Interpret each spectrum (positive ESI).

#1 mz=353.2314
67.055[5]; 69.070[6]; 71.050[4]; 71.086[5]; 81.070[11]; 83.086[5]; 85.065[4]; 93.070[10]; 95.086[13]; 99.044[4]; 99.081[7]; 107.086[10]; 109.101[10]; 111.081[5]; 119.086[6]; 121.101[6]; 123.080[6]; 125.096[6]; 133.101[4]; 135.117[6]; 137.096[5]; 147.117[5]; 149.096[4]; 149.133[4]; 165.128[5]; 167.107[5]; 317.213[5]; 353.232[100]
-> Composition C20H33O5+; not identified further. This ion alone may not settle the call. Elutes at 4.5 min.
Peaks:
  67.055 C5H7+
  69.070 C5H9+
  71.050 C4H7O+
  71.086 C5H11+
  81.070 C6H9+
  83.086 C6H11+
  85.065 C5H9O+
  93.070 C7H9+
  95.086 C7H11+
  99.044 C5H7O2+
  99.081 C6H11O+
  107.086 C8H11+
  109.101 C8H13+
  111.081 C7H11O+
  119.086 C9H11+
  135.117 C10H15+
  137.096 C9H13O+
  147.117 C11H15+
  149.096 C10H13O+
  149.133 C11H17+
  165.128 C11H17O+
  167.107 C10H15O2+
  317.213 C20H29O3+ (loss of 2 H2O)
  353.232 C20H33O5+ precursor

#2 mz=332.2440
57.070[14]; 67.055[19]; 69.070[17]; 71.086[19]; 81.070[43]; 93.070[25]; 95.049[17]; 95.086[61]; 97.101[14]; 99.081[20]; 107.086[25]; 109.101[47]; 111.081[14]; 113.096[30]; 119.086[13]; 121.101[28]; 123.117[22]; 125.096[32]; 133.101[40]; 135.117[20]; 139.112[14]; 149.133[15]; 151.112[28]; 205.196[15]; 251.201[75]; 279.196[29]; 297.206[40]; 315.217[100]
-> C17H34NO5+; most likely C17H30O5 as [M+NH4]+. No structure assigned. Elutes at 4.6 min.
Peaks:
  57.070 C4H9+
  67.055 C5H7+
  69.070 C5H9+
  71.086 C5H11+
  81.070 C6H9+
  93.070 C7H9+
  95.049 C6H7O+
  95.086 C7H11+
  97.101 C7H13+
  99.081 C6H11O+
  107.086 C8H11+
  109.101 C8H13+
  111.081 C7H11O+
  113.096 C7H13O+
  119.086 C9H11+
  123.117 C9H15+
  135.117 C10H15+
  139.112 C9H15O+
  149.133 C11H17+
  151.112 C10H15O+
  205.196 C15H25+
  251.201 C16H27O2+ (loss of CH7NO3)
  279.196 C17H27O3+ (loss of 2 H2O + NH3)
  297.206 C17H29O4+ (loss of H2O + NH3)
  315.217 C17H31O5+ (loss of NH3)

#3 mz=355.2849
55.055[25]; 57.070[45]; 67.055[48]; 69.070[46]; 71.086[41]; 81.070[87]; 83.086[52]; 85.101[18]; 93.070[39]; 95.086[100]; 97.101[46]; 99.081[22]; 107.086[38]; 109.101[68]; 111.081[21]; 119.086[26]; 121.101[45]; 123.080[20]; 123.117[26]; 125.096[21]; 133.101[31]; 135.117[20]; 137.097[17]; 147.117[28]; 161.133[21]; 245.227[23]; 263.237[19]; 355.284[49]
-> Composition C21H39O4+; not identified further. Elutes at 4.8 min.
Peaks:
  55.055 C4H7+
  57.070 C4H9+
  67.055 C5H7+
  69.070 C5H9+
  71.086 C5H11+
  81.070 C6H9+
  83.086 C6H11+
  85.101 C6H13+
  93.070 C7H9+
  95.086 C7H11+
  97.101 C7H13+
  99.081 C6H11O+
  107.086 C8H11+
  109.101 C8H13+
  111.081 C7H11O+
  119.086 C9H11+
  123.117 C9H15+
  135.117 C10H15+
  137.097 C9H13O+
  147.117 C11H15+
  161.133 C12H17+
  245.227 C18H29+
  263.237 C18H31O+ (loss of C3H8O3)
  355.284 C21H39O4+ precursor

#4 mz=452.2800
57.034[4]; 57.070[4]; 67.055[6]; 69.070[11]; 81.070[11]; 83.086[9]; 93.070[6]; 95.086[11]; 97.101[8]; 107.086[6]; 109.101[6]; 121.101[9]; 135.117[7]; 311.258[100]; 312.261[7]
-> Tentative: LPE 16:1 (C21H42NO7P, [M+H]+). Belongs to lysophosphatidylethanolamine. Elutes at 4.9 min.
Peaks:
  81.070 C6H9+
  83.086 C6H11+
  93.070 C7H9+
  95.086 C7H11+
  97.101 C7H13+
  107.086 C8H11+
  109.101 C8H13+
  135.117 C10H15+
  311.258 C19H35O3+

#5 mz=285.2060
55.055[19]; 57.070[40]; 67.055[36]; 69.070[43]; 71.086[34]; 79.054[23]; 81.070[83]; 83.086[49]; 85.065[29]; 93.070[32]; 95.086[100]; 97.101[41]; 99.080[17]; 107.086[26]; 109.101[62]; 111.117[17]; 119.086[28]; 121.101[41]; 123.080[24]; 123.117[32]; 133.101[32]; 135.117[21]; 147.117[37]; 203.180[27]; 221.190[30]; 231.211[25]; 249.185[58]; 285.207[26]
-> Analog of Neodihydroprotolichesterinic acid (CC1C(=O)OC(CCCCCCCCCC(C)(C)C)C1C(=O)O); mass difference -42.0470, -C3H6. So [M+H]+ of C16H28O4. The link is tentative. Elutes at 4.9 min.
Peaks:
  55.055 C4H7+
  57.070 C4H9+
  67.055 C5H7+
  69.070 C5H9+
  71.086 C5H11+
  79.054 C6H7+
  81.070 C6H9+
  83.086 C6H11+
  93.070 C7H9+
  95.086 C7H11+
  97.101 C7H13+
  107.086 C8H11+
  109.101 C8H13+
  111.117 C8H15+
  119.086 C9H11+
  123.117 C9H15+
  135.117 C10H15+
  147.117 C11H15+
  203.180 C15H23+ (loss of CH6O4)
  221.190 C15H25O+ (loss of CH2O2 + H2O)
  249.185 C16H25O2+ (loss of 2 H2O)
  285.207 C16H29O4+ precursor

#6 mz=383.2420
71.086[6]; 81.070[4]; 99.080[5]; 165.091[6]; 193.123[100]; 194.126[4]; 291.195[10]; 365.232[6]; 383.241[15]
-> Tentative composition C21H35O6+. Elutes at 4.9 min.
Peaks:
  71.086 C5H11+
  81.070 C6H9+
  99.080 C6H11O+
  165.091 C10H13O2+
  193.123 C12H17O2+
  291.195 C18H27O3+ (loss of C3H8O3)
  365.232 C21H33O5+ (loss of H2O)
  383.241 C21H35O6+ precursor

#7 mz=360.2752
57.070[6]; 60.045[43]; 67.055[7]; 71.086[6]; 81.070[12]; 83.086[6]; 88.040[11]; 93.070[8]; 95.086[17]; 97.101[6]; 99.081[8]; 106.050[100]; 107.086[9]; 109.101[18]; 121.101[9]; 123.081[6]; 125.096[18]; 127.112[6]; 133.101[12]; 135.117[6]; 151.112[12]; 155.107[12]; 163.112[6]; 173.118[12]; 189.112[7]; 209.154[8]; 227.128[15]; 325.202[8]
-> C19H38NO5+; most likely C19H37NO5 as [M+H]+. No structure assigned. Likely class: Carboxylic acids and derivatives. Elutes at 5.0 min.
Peaks:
  57.070 C4H9+
  60.045 C2H6NO+
  67.055 C5H7+
  71.086 C5H11+
  81.070 C6H9+
  83.086 C6H11+
  88.040 C3H6NO2+
  93.070 C7H9+
  95.086 C7H11+
  97.101 C7H13+
  99.081 C6H11O+
  106.050 C3H8NO3+
  107.086 C8H11+
  109.101 C8H13+
  127.112 C8H15O+
  135.117 C10H15+
  151.112 C10H15O+
  155.107 C9H15O2+
  163.112 C11H15O+
  173.118 C9H17O3+
  189.112 C9H17O4+
Ranked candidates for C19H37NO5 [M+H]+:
  O=C(CCCCCCCCCCCCCCCO)NC(CO)C(=O)O (in silico) 0.10
  3-hydroxyhexadecanoyl serine, CCCCCCCCCCCCCC(O)CC(=O)NC(CO)C(=O)O (in silico) 0.04
  not listed 0.86

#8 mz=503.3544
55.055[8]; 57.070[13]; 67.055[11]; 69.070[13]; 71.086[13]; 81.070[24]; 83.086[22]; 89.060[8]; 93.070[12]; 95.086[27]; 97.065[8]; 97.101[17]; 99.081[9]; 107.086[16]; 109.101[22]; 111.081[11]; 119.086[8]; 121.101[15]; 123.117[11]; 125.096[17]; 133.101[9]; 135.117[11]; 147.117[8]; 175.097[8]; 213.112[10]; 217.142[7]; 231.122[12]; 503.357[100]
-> C25H52NaO8+; most likely C25H52O8 as [M+Na]+. No structure assigned. Likely class: Organooxygen compounds. This ion alone may not settle the call. Elutes at 5.4 min.
Peaks:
  55.055 C4H7+
  57.070 C4H9+
  67.055 C5H7+
  69.070 C5H9+
  71.086 C5H11+
  81.070 C6H9+
  83.086 C6H11+
  89.060 C4H9O2+
  93.070 C7H9+
  95.086 C7H11+
  97.065 C6H9O+
  97.101 C7H13+
  99.081 C6H11O+
  107.086 C8H11+
  109.101 C8H13+
  111.081 C7H11O+
  119.086 C9H11+
  123.117 C9H15+
  135.117 C10H15+
  147.117 C11H15+
  175.097 C8H15O4+
  213.112 C11H17O4+
  217.142 C11H21O4+
  231.122 C11H19O5+
  503.357 C25H52NaO8+ precursor

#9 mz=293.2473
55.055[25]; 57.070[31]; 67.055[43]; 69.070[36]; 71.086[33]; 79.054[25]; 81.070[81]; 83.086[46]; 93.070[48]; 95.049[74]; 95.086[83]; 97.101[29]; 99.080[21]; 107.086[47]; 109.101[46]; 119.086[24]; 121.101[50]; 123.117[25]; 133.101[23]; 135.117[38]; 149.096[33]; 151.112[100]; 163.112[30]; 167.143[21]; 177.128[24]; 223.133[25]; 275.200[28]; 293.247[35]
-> Composition C19H33O2+; not identified further. Elutes at 5.5 min.
Peaks:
  55.055 C4H7+
  57.070 C4H9+
  67.055 C5H7+
  69.070 C5H9+
  71.086 C5H11+
  79.054 C6H7+
  81.070 C6H9+
  83.086 C6H11+
  93.070 C7H9+
  95.049 C6H7O+
  95.086 C7H11+
  97.101 C7H13+
  99.080 C6H11O+
  107.086 C8H11+
  109.101 C8H13+
  119.086 C9H11+
  123.117 C9H15+
  135.117 C10H15+
  149.096 C10H13O+
  151.112 C10H15O+
  163.112 C11H15O+
  167.143 C11H19O+
  177.128 C12H17O+
  293.247 C19H33O2+ precursor

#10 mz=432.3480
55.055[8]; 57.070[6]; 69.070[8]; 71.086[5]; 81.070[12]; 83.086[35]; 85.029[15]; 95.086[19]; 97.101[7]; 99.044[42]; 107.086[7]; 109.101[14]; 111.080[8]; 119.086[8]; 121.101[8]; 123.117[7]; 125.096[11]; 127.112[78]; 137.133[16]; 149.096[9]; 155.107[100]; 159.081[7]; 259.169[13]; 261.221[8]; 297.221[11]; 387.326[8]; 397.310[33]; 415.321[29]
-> Level 4: C27H46NO3+. Elutes at 5.6 min.
Peaks:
  55.055 C4H7+
  57.070 C4H9+
  69.070 C5H9+
  71.086 C5H11+
  81.070 C6H9+
  83.086 C6H11+
  85.029 C4H5O2+
  95.086 C7H11+
  97.101 C7H13+
  99.044 C5H7O2+
  107.086 C8H11+
  109.101 C8H13+
  111.080 C7H11O+
  119.086 C9H11+
  123.117 C9H15+
  127.112 C8H15O+
  137.133 C10H17+
  149.096 C10H13O+
  155.107 C9H15O2+
  159.081 C11H11O+
  259.169 C17H23O2+
  261.221 C18H29O+
  387.326 C26H43O2+ (loss of CH3NO)
  397.310 C27H41O2+ (loss of H2O + NH3)
  415.321 C27H43O3+ (loss of NH3)

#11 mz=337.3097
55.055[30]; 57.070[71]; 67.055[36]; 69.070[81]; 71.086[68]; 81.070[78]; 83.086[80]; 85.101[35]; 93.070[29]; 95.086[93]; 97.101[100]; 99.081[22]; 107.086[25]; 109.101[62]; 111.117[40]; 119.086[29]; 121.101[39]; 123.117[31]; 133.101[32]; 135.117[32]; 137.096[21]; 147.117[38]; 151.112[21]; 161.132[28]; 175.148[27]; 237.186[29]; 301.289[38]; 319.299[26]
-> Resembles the [M+H]+ spectrum of FA 18:2 (m/z 281.2475); the precursor differs by +C4H8. So [M+H]+ of C22H40O2. Likely change: C4H8 more (longer chain). The link is tentative. Elutes at 5.7 min.
Peaks:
  57.070 C4H9+
  67.055 C5H7+
  69.070 C5H9+
  71.086 C5H11+
  81.070 C6H9+
  83.086 C6H11+
  85.101 C6H13+
  93.070 C7H9+
  95.086 C7H11+
  97.101 C7H13+
  99.081 C6H11O+
  107.086 C8H11+
  109.101 C8H13+
  111.117 C8H15+
  119.086 C9H11+
  123.117 C9H15+
  135.117 C10H15+
  137.096 C9H13O+
  147.117 C11H15+
  151.112 C10H15O+
  161.132 C12H17+
  175.148 C13H19+
  301.289 C22H37+ (loss of 2 H2O)
  319.299 C22H39O+ (loss of H2O)

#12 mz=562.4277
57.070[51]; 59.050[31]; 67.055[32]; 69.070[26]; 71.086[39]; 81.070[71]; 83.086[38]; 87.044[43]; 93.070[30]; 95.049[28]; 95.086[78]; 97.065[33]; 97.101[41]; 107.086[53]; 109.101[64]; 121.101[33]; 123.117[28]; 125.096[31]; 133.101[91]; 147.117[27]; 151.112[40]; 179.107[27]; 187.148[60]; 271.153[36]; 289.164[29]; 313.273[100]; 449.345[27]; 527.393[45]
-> C30H60NO8+; most likely C30H56O8 as [M+NH4]+. No structure assigned. Elutes at 5.7 min.
Peaks:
  57.070 C4H9+
  59.050 C3H7O+
  67.055 C5H7+
  69.070 C5H9+
  71.086 C5H11+
  81.070 C6H9+
  83.086 C6H11+
  87.044 C4H7O2+
  93.070 C7H9+
  95.049 C6H7O+
  95.086 C7H11+
  97.065 C6H9O+
  97.101 C7H13+
  107.086 C8H11+
  109.101 C8H13+
  123.117 C9H15+
  147.117 C11H15+
  151.112 C10H15O+
  179.107 C11H15O2+
  187.148 C14H19+
  271.153 C14H23O5+
  289.164 C14H25O6+
  313.273 C19H37O3+
  527.393 C30H55O7+ (loss of H2O + NH3)

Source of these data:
Organism or sample type: Homo sapiens
Acquired on: Q Exactive
Preparation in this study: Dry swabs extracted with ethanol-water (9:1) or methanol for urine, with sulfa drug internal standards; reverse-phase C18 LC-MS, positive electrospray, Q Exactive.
Sample metadata: material: vagina; clinical group: healthy; method: C18 positive ESI, Q Exactive; extract: ethanol-water (9:1)
Data set: Amerindians UrbanizationGradient
Accession: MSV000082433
